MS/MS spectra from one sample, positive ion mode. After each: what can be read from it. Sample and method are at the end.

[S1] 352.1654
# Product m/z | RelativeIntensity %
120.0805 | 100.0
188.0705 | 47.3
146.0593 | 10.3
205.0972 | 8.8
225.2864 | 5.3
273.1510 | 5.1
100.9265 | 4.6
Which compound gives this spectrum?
[M+H]+ of C20H21N3O3: H-phe-trp-oh, NC(Cc1ccccc1)C(=O)NC(Cc1c[nH]c2ccccc12)C(=O)O, or an isomer much like it. Likely class: Carboxylic acids and derivatives. RT = 266 s.
Fragment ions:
  m/z 120.0805 C8H10N+
  m/z 146.0593 C9H8NO+
  m/z 188.0705 C11H10NO2+
  m/z 205.0972 C11H13N2O2+
Possible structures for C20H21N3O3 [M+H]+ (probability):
  H-phe-trp-oh, NC(Cc1ccccc1)C(=O)NC(Cc1c[nH]c2ccccc12)C(=O)O 0.98
  other 0.02

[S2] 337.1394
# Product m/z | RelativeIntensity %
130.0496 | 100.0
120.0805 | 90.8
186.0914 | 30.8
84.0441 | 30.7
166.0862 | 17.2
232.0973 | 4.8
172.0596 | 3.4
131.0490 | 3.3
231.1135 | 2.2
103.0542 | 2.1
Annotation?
Ion C16H21N2O6+, likely [M+H]+ of C16H20N2O6; structure open. Likely class: Carboxylic acids and derivatives. RT = 236 s.
Fragment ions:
  m/z 84.0441 C4H6NO+
  m/z 120.0805 C8H10N+
  m/z 130.0496 C5H8NO3+
  m/z 166.0862 C9H12NO2+
  m/z 186.0914 C12H12NO+
Possible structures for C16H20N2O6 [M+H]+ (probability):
  CC(=O)NC(CCC(=O)NC(Cc1ccccc1)C(=O)O)C(=O)O (in silico) 0.19
  other 0.81

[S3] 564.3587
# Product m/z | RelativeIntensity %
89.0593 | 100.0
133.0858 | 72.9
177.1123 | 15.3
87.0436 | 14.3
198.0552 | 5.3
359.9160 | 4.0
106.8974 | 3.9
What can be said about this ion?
C24H50O13, seen as [M+NH4]+; assigned to dodecaethylene glycol, OCCOCCOCCOCCOCCOCCOCCOCCOCCOCCOCCOCCO. RT = 247 s.
Fragment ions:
  m/z 87.0436 C4H7O2+
  m/z 89.0593 C4H9O2+
  m/z 133.0858 C6H13O3+
  m/z 177.1123 C8H17O4+
  m/z 198.0552 C12H8NO2+
Possible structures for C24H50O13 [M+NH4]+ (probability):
  dodecaethylene glycol, OCCOCCOCCOCCOCCOCCOCCOCCOCCOCCOCCOCCO 0.96
  other 0.04

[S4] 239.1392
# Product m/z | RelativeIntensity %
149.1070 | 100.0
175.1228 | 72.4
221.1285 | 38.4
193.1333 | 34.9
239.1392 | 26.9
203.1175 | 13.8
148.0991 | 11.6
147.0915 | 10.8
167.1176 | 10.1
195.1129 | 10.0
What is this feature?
Ion C12H19N2O3+, likely [M+H]+ of C12H18N2O3; structure open. RT = 205 s.
Fragment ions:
  m/z 147.0915 C9H11N2+
  m/z 148.0991 C9H12N2+•
  m/z 149.1070 C9H13N2+
  m/z 167.1176 C9H15N2O+
  m/z 175.1228 C11H15N2+
  m/z 193.1333 C11H17N2O+
  m/z 195.1129 C10H15N2O2+
  m/z 203.1175 C12H15N2O+
  m/z 221.1285 C12H17N2O2+
  m/z 239.1392 precursor

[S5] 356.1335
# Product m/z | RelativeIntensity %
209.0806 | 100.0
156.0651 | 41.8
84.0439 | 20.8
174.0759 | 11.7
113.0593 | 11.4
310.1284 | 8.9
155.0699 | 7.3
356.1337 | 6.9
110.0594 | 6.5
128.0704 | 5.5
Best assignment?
The ion is C16H22NO8+. RT = 228 s.
Fragment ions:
  m/z 84.0439 C4H6NO+
  m/z 110.0594 C6H8NO+
  m/z 113.0593 C6H9O2+
  m/z 128.0704 C6H10NO2+
  m/z 155.0699 C8H11O3+
  m/z 156.0651 C7H10NO3+
  m/z 174.0759 C7H12NO4+
  m/z 209.0806 C11H13O4+
  m/z 310.1284 C15H20NO6+
  m/z 356.1337 precursor

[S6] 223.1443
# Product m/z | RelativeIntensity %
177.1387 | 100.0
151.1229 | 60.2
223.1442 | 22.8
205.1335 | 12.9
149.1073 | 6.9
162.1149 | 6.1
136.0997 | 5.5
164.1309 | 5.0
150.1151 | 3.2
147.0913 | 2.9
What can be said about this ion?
The ion is C12H19N2O2+. RT = 339 s.
Fragment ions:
  m/z 149.1073 C9H13N2+
  m/z 151.1229 C9H15N2+
  m/z 177.1387 C11H17N2+
  m/z 205.1335 C12H17N2O+
  m/z 223.1442 precursor

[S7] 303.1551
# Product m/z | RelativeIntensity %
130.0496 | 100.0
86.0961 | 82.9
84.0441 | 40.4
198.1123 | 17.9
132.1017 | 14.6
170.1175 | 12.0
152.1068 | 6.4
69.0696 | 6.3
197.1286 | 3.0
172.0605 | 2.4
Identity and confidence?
Ion C13H23N2O6+, likely [M+H]+ of C13H22N2O6; structure open. RT = 210 s.
Fragment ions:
  m/z 69.0696 C5H9+
  m/z 84.0441 C4H6NO+
  m/z 86.0961 C5H12N+
  m/z 130.0496 C5H8NO3+
  m/z 132.1017 C6H14NO2+
  m/z 152.1068 C9H14NO+
  m/z 170.1175 C9H16NO2+
  m/z 198.1123 C10H16NO3+
Possible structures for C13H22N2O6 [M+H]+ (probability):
  CC(=O)NC(CCC(=O)NC(CC(C)C)C(=O)O)C(=O)O (in silico) 0.19
  other 0.81

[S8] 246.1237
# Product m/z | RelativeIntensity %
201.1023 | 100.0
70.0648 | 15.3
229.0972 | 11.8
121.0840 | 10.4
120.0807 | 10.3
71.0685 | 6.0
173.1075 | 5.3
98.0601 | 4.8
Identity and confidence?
Ion C13H16N3O2+, likely [M+H]+ of C13H15N3O2; structure open. RT = 292 s.
Fragment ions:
  m/z 70.0648 C4H8N+
  m/z 98.0601 C5H8NO+
  m/z 120.0807 C8H10N+
  m/z 173.1075 C11H13N2+
  m/z 201.1023 C12H13N2O+
  m/z 229.0972 C13H13N2O2+

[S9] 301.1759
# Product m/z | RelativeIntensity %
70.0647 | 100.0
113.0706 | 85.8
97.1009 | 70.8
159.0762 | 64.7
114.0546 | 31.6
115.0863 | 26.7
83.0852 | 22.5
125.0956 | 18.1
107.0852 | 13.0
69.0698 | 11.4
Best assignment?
Ion C14H25N2O5+, likely [M+H]+ of C14H24N2O5; structure open. Likely class: Carboxylic acids and derivatives. RT = 253 s.
Fragment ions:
  m/z 69.0698 C5H9+
  m/z 70.0647 C4H8N+
  m/z 83.0852 C6H11+
  m/z 97.1009 C7H13+
  m/z 107.0852 C8H11+
  m/z 113.0706 C5H9N2O+
  m/z 114.0546 C5H8NO2+
  m/z 115.0863 C5H11N2O+
  m/z 125.0956 C8H13O+
  m/z 159.0762 C6H11N2O3+

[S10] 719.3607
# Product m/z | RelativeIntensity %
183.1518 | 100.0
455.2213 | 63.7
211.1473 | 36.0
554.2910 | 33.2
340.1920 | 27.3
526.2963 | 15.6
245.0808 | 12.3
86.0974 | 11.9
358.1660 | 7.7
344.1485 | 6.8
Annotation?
Not annotated. RT = 286 s

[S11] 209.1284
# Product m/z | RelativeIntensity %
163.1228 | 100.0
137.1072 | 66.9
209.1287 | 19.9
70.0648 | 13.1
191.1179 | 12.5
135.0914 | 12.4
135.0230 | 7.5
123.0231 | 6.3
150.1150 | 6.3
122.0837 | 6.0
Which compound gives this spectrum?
The ion is C11H17N2O2+. RT = 276 s.
Fragment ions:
  m/z 70.0648 C4H8N+
  m/z 135.0914 C8H11N2+
  m/z 137.1072 C8H13N2+
  m/z 163.1228 C10H15N2+
  m/z 191.1179 C11H15N2O+
  m/z 209.1287 precursor

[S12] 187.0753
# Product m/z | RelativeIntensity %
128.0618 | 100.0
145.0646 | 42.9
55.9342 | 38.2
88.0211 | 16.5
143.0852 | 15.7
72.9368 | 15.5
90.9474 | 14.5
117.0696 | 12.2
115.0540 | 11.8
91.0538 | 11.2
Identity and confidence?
The ion is C12H11O2+. RT = 342 s.
Fragment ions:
  m/z 91.0538 C7H7+
  m/z 115.0540 C9H7+
  m/z 117.0696 C9H9+
  m/z 128.0618 C10H8+•
  m/z 143.0852 C11H11+
  m/z 145.0646 C10H9O+

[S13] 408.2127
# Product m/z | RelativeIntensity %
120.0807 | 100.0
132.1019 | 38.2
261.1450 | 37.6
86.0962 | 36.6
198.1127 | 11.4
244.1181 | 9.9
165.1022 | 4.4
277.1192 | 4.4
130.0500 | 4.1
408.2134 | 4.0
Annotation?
Ion C20H30N3O6+, likely [M+H]+ of C20H29N3O6; structure open. RT = 242 s.
Fragment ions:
  m/z 86.0962 C5H12N+
  m/z 120.0807 C8H10N+
  m/z 130.0500 C5H8NO3+
  m/z 132.1019 C6H14NO2+
  m/z 165.1022 C9H13N2O+
  m/z 198.1127 C10H16NO3+
  m/z 244.1181 C11H18NO5+
  m/z 261.1450 C11H21N2O5+
  m/z 408.2134 precursor
Possible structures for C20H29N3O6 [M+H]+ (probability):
  CC(C)CC(NC(=O)CCC(NC(=O)C(N)Cc1ccccc1)C(=O)O)C(=O)O (in silico) 0.16
  other 0.84

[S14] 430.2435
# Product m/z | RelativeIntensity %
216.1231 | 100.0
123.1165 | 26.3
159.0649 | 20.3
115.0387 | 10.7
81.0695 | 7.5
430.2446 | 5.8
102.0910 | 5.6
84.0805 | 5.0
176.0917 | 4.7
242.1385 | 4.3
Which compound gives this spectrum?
The ion is C21H36NO8+. RT = 271 s.
Fragment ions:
  m/z 81.0695 C6H9+
  m/z 84.0805 C5H10N+
  m/z 102.0910 C5H12NO+
  m/z 115.0387 C5H7O3+
  m/z 123.1165 C9H15+
  m/z 159.0649 C7H11O4+
  m/z 176.0917 C7H14NO4+
  m/z 216.1231 C10H18NO4+
  m/z 242.1385 C12H20NO4+
  m/z 430.2446 precursor

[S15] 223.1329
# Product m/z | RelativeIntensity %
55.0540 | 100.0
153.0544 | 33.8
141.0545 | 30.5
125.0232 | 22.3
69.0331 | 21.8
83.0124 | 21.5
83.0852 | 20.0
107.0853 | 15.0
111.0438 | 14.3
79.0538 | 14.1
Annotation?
The ion is C13H19O3+. RT = 280 s.
Fragment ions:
  m/z 55.0540 C4H7+
  m/z 69.0331 C4H5O+
  m/z 79.0538 C6H7+
  m/z 83.0124 C4H3O2+
  m/z 83.0852 C6H11+
  m/z 107.0853 C8H11+
  m/z 111.0438 C6H7O2+
  m/z 125.0232 C6H5O3+
  m/z 141.0545 C7H9O3+
  m/z 153.0544 C8H9O3+

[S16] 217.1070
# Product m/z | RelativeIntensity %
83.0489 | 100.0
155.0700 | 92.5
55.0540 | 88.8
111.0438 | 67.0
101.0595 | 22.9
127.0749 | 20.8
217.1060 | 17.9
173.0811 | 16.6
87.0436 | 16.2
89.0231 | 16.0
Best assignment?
The ion is C10H17O5+. RT = 267 s.
Fragment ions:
  m/z 55.0540 C4H7+
  m/z 83.0489 C5H7O+
  m/z 87.0436 C4H7O2+
  m/z 89.0231 C3H5O3+
  m/z 101.0595 C5H9O2+
  m/z 111.0438 C6H7O2+
  m/z 127.0749 C7H11O2+
  m/z 155.0700 C8H11O3+
  m/z 173.0811 C8H13O4+
  m/z 217.1060 precursor

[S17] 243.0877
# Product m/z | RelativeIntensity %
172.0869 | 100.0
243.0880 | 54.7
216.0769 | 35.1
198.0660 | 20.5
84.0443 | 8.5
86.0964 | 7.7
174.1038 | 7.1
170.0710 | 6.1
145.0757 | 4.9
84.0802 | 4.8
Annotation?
Level 2: lumichrome | C12H10N4O2 | [M+H]+ | Cc1cc2nc3nc(O)nc(O)c3nc2cc1C. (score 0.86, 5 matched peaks). RT = 295 s.
Fragment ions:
  m/z 145.0757 C9H9N2+
  m/z 170.0710 C10H8N3+
  m/z 172.0869 C10H10N3+
  m/z 198.0660 C11H8N3O+
  m/z 216.0769 C11H10N3O2+
  m/z 243.0880 precursor

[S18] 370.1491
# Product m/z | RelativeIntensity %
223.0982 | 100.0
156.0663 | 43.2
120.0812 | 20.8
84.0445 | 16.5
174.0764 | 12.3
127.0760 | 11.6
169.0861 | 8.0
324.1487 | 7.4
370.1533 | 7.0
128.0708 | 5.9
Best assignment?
Ion C17H24NO8+, likely [M+H]+ of C17H23NO8; structure open. RT = 273 s.
Fragment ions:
  m/z 84.0445 C4H6NO+
  m/z 120.0812 C8H10N+
  m/z 127.0760 C7H11O2+
  m/z 128.0708 C6H10NO2+
  m/z 169.0861 C9H13O3+
  m/z 174.0764 C7H12NO4+
  m/z 223.0982 C15H13NO+•

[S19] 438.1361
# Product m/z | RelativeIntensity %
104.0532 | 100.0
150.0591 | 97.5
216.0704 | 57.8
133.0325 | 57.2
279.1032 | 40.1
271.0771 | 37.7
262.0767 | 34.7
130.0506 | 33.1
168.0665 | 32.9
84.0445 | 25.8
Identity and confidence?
Ion C16H28N3O7S2+, likely [M+H]+ of C16H27N3O7S2; structure open. RT = 228 s.
Fragment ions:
  m/z 84.0445 C4H6NO+
  m/z 104.0532 C4H10NS+
  m/z 216.0704 C12H12N2S+•
  m/z 262.0767 C13H14N2O2S+•
  m/z 271.0771 C8H19N2O4S2+
Possible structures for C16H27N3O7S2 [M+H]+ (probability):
  CSCCC(NC(=O)CCC(NC(=O)C(CCSC)NC=O)C(=O)O)C(=O)O (in silico) 0.18
  other 0.82

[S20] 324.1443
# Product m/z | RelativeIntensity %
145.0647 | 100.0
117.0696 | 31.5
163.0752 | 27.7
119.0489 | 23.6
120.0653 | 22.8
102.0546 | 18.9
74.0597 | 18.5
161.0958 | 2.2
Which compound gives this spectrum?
The ion is C16H22NO6+. RT = 241 s.
Fragment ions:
  m/z 74.0597 C3H8NO+
  m/z 102.0546 C4H8NO2+
  m/z 117.0696 C9H9+
  m/z 119.0489 C8H7O+
  m/z 120.0653 C4H10NO3+
  m/z 145.0647 C10H9O+
  m/z 163.0752 C10H11O2+

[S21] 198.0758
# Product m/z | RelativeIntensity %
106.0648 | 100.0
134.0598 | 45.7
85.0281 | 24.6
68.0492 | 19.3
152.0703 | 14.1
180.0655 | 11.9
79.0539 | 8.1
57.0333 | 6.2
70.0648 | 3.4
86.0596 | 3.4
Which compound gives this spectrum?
Ion C9H12NO4+, likely [M+H]+ of C9H11NO4; structure open. RT = 218 s.
Fragment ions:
  m/z 57.0333 C3H5O+
  m/z 68.0492 C4H6N+
  m/z 79.0539 C6H7+
  m/z 85.0281 C4H5O2+
  m/z 106.0648 C7H8N+
  m/z 134.0598 C8H8NO+
  m/z 152.0703 C8H10NO2+
  m/z 180.0655 C9H10NO3+
Possible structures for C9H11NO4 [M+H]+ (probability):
  2-pyrrol-1-ylpentanedioic acid, O=C(O)CCC(C(=O)O)n1cccc1 0.18
  other 0.82

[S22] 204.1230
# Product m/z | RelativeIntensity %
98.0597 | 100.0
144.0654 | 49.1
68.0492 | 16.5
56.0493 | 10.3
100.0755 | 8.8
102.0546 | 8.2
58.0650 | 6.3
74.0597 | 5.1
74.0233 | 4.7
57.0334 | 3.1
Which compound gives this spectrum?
The ion is C9H18NO4+. RT = 220 s.
Fragment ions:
  m/z 56.0493 C3H6N+
  m/z 58.0650 C3H8N+
  m/z 68.0492 C4H6N+
  m/z 74.0233 C2H4NO2+
  m/z 74.0597 C3H8NO+
  m/z 98.0597 C5H8NO+
  m/z 100.0755 C5H10NO+
  m/z 102.0546 C4H8NO2+
  m/z 144.0654 C6H10NO3+

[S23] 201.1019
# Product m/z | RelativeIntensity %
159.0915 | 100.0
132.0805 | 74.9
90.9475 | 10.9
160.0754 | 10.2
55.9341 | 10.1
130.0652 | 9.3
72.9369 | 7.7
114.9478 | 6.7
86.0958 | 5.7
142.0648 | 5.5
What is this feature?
The ion is C12H13N2O+. RT = 273 s.
Fragment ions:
  m/z 130.0652 C9H8N+
  m/z 132.0805 C9H10N+
  m/z 142.0648 C10H8N+
  m/z 159.0915 C10H11N2+
  m/z 160.0754 C10H10NO+

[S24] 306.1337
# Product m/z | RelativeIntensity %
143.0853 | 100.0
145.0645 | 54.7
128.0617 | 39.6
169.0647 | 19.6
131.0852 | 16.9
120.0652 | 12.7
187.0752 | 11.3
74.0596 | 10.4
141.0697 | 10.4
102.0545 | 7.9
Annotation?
Ion C16H20NO5+, likely [M+H]+ of C16H19NO5; structure open. RT = 342 s.
Fragment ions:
  m/z 74.0596 C3H8NO+
  m/z 102.0545 C4H8NO2+
  m/z 120.0652 C4H10NO3+
  m/z 128.0617 C10H8+•
  m/z 131.0852 C10H11+
  m/z 141.0697 C11H9+
  m/z 143.0853 C11H11+
  m/z 145.0645 C10H9O+
  m/z 169.0647 C12H9O+
  m/z 187.0752 C12H11O2+

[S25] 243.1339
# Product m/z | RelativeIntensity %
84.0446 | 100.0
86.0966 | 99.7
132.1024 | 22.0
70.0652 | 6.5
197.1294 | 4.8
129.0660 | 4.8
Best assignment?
The ion is C11H19N2O4+. RT = 215 s.
Fragment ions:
  m/z 70.0652 C4H8N+
  m/z 84.0446 C4H6NO+
  m/z 86.0966 C5H12N+
  m/z 129.0660 C5H9N2O2+
  m/z 132.1024 C6H14NO2+

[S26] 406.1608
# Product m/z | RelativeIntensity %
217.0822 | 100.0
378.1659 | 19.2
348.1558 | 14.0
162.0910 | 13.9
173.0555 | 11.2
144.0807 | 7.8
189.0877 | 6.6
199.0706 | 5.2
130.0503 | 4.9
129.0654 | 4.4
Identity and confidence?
The ion is C19H24N3O7+. RT = 281 s.
Fragment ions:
  m/z 129.0654 C5H9N2O2+
  m/z 130.0503 C5H8NO3+
  m/z 144.0807 C10H10N+
  m/z 162.0910 C10H12NO+
  m/z 173.0555 C6H9N2O4+
  m/z 199.0706 C8H11N2O4+
  m/z 217.0822 C8H13N2O5+
  m/z 378.1659 C18H24N3O6+

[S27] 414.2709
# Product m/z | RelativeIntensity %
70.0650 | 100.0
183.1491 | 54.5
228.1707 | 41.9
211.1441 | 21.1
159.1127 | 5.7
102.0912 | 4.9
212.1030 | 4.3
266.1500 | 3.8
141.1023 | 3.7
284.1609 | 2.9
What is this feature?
Ion C19H36N5O5+, likely [M+H]+ of C19H35N5O5; structure open. RT = 235 s.
Fragment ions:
  m/z 70.0650 C4H8N+
  m/z 102.0912 C5H12NO+
  m/z 159.1127 C7H15N2O2+
  m/z 183.1491 C10H19N2O+
  m/z 211.1441 C11H19N2O2+
  m/z 212.1030 C9H14N3O3+
  m/z 228.1707 C11H22N3O2+

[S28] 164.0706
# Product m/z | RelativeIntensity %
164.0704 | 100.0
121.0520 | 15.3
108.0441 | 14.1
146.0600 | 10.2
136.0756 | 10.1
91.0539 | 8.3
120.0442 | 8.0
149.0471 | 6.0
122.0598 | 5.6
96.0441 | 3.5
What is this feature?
The ion is C9H10NO2+. RT = 206 s.
Fragment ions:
  m/z 91.0539 C7H7+
  m/z 96.0441 C5H6NO+
  m/z 108.0441 C6H6NO+
  m/z 120.0442 C7H6NO+
  m/z 121.0520 C7H7NO+•
  m/z 122.0598 C7H8NO+
  m/z 136.0756 C8H10NO+
  m/z 146.0600 C9H8NO+
  m/z 149.0471 C8H7NO2+•
  m/z 164.0704 precursor

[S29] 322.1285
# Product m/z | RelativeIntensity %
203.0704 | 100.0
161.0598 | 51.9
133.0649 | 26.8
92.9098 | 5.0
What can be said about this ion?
The ion is C16H20NO6+. RT = 261 s.
Fragment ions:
  m/z 133.0649 C9H9O+
  m/z 161.0598 C10H9O2+
  m/z 203.0704 C12H11O3+

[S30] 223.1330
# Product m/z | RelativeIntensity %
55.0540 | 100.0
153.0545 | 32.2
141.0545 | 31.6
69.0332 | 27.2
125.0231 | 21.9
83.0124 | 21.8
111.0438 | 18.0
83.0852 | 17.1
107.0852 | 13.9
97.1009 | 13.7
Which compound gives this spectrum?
The ion is C13H19O3+. RT = 303 s.
Fragment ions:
  m/z 55.0540 C4H7+
  m/z 69.0332 C4H5O+
  m/z 83.0124 C4H3O2+
  m/z 83.0852 C6H11+
  m/z 97.1009 C7H13+
  m/z 107.0852 C8H11+
  m/z 111.0438 C6H7O2+
  m/z 125.0231 C6H5O3+
  m/z 141.0545 C7H9O3+
  m/z 153.0545 C8H9O3+

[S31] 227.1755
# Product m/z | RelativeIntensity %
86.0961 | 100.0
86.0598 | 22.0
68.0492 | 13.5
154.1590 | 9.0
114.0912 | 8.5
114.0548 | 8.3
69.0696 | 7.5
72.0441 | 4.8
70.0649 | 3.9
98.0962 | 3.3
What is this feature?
The ion is C12H23N2O2+. RT = 330 s.
Fragment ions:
  m/z 68.0492 C4H6N+
  m/z 69.0696 C5H9+
  m/z 72.0441 C3H6NO+
  m/z 86.0598 C4H8NO+
  m/z 86.0961 C5H12N+
  m/z 114.0548 C5H8NO2+
  m/z 114.0912 C6H12NO+
  m/z 154.1590 C10H20N+

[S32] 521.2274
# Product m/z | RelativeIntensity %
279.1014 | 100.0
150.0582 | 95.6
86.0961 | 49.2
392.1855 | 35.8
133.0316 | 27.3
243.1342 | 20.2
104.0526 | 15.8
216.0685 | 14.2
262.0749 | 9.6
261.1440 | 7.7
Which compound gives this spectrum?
Ion C21H37N4O9S+, likely [M+H]+ of C21H36N4O9S; structure open. RT = 215 s.
Fragment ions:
  m/z 86.0961 C5H12N+
  m/z 104.0526 C4H10NS+
  m/z 133.0316 C5H9O2S+
  m/z 150.0582 C5H12NO2S+
  m/z 216.0685 C9H14NO3S+
  m/z 243.1342 C11H19N2O4+
  m/z 261.1440 C11H21N2O5+

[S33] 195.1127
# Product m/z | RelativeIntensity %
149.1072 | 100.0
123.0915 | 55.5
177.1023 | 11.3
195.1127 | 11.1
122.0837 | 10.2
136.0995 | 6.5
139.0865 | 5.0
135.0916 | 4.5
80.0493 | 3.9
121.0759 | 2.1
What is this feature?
Ion C10H15N2O2+, likely [M+H]+ of C10H14N2O2; structure open. RT = 218 s.
Fragment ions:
  m/z 122.0837 C7H10N2+•
  m/z 123.0915 C7H11N2+
  m/z 135.0916 C8H11N2+
  m/z 139.0865 C7H11N2O+
  m/z 149.1072 C9H13N2+
  m/z 177.1023 C10H13N2O+
  m/z 195.1127 precursor
Possible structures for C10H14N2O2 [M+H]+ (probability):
  4-(5,6-dimethylpyrazin-2-yl)butanoic acid, Cc1ncc(CCCC(=O)O)nc1C 0.10
  Cc1cnc(C)c(CCCC(=O)O)n1 (in silico) 0.07
  Cc1cnc(CCCC(=O)O)c(C)n1 (in silico) 0.04
  other 0.79

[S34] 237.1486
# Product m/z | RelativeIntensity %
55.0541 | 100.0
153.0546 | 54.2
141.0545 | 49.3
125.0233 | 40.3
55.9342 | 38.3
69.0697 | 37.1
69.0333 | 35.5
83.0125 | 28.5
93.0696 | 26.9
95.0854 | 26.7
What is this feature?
The ion is C14H21O3+. RT = 355 s.
Fragment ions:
  m/z 55.0541 C4H7+
  m/z 69.0333 C4H5O+
  m/z 69.0697 C5H9+
  m/z 83.0125 C4H3O2+
  m/z 93.0696 C7H9+
  m/z 95.0854 C7H11+
  m/z 125.0233 C6H5O3+
  m/z 141.0545 C7H9O3+
  m/z 153.0546 C8H9O3+

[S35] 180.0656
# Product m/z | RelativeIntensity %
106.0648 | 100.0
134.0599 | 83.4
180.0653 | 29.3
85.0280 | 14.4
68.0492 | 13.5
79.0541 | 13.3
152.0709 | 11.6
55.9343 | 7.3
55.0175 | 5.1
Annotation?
The ion is C9H10NO3+. RT = 219 s.
Fragment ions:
  m/z 55.0175 C3H3O+
  m/z 68.0492 C4H6N+
  m/z 79.0541 C6H7+
  m/z 85.0280 C4H5O2+
  m/z 106.0648 C7H8N+
  m/z 134.0599 C8H8NO+
  m/z 152.0709 C8H10NO2+
  m/z 180.0653 precursor
Possible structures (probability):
  2-pyrrol-1-ylpentanedioic acid, O=C(O)CCC(C(=O)O)n1cccc1 as [M+H-H2O]+ 0.21
  8-oxo-6,7-dihydro-5H-indolizine-5-carboxylic acid, O=C1CCC(C(=O)O)n2cccc21 as [M+H]+ 0.03
  other 0.76

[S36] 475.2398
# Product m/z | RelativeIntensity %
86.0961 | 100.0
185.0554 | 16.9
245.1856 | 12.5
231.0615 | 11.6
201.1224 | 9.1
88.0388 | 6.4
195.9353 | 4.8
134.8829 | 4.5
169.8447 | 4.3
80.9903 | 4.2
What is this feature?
The ion is C20H35N4O9+. Likely class: Polypeptides. RT = 243 s.
Fragment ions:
  m/z 86.0961 C5H12N+
  m/z 88.0388 C3H6NO2+
  m/z 185.0554 C7H9N2O4+
  m/z 201.1224 C9H17N2O3+
  m/z 231.0615 C8H11N2O6+
  m/z 245.1856 C12H25N2O3+

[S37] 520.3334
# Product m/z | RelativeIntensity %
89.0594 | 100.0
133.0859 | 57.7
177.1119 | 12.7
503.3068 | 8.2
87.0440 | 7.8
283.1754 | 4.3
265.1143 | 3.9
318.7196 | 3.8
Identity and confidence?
C22H46O12, seen as [M+NH4]+. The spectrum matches undecaethylene glycol, OCCOCCOCCOCCOCCOCCOCCOCCOCCOCCOCCO (MSI level 2). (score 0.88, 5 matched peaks). RT = 237 s.
Fragment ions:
  m/z 87.0440 C4H7O2+
  m/z 89.0594 C4H9O2+
  m/z 133.0859 C6H13O3+
  m/z 177.1119 C8H17O4+
  m/z 503.3068 C22H47O12+

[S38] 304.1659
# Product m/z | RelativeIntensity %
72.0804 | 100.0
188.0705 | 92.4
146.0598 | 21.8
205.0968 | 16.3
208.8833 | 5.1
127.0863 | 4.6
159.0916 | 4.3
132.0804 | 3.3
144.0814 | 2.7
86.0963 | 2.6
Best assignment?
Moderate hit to Val-trp, c1ccc2[nH]cc(CC(NC(=O)C(N)C(C)C)C(=O)O)c2c1; C16H21N3O3 as [M+H]+. The formula is firmer than the structure. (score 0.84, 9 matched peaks). RT = 208 s.
Fragment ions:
  m/z 72.0804 C4H10N+
  m/z 86.0963 C5H12N+
  m/z 127.0863 C6H11N2O+
  m/z 132.0804 C9H10N+
  m/z 144.0814 C10H10N+
  m/z 146.0598 C9H8NO+
  m/z 159.0916 C10H11N2+
  m/z 188.0705 C11H10NO2+
  m/z 205.0968 C11H13N2O2+

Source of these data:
Organism: Amycolatopsis japonicum
Acquired on: Orbitrap ID-X
Preparation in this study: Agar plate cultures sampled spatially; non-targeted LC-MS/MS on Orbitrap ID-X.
Genotype: EDDS gene deletion mutant
Setting: agar plate
Title: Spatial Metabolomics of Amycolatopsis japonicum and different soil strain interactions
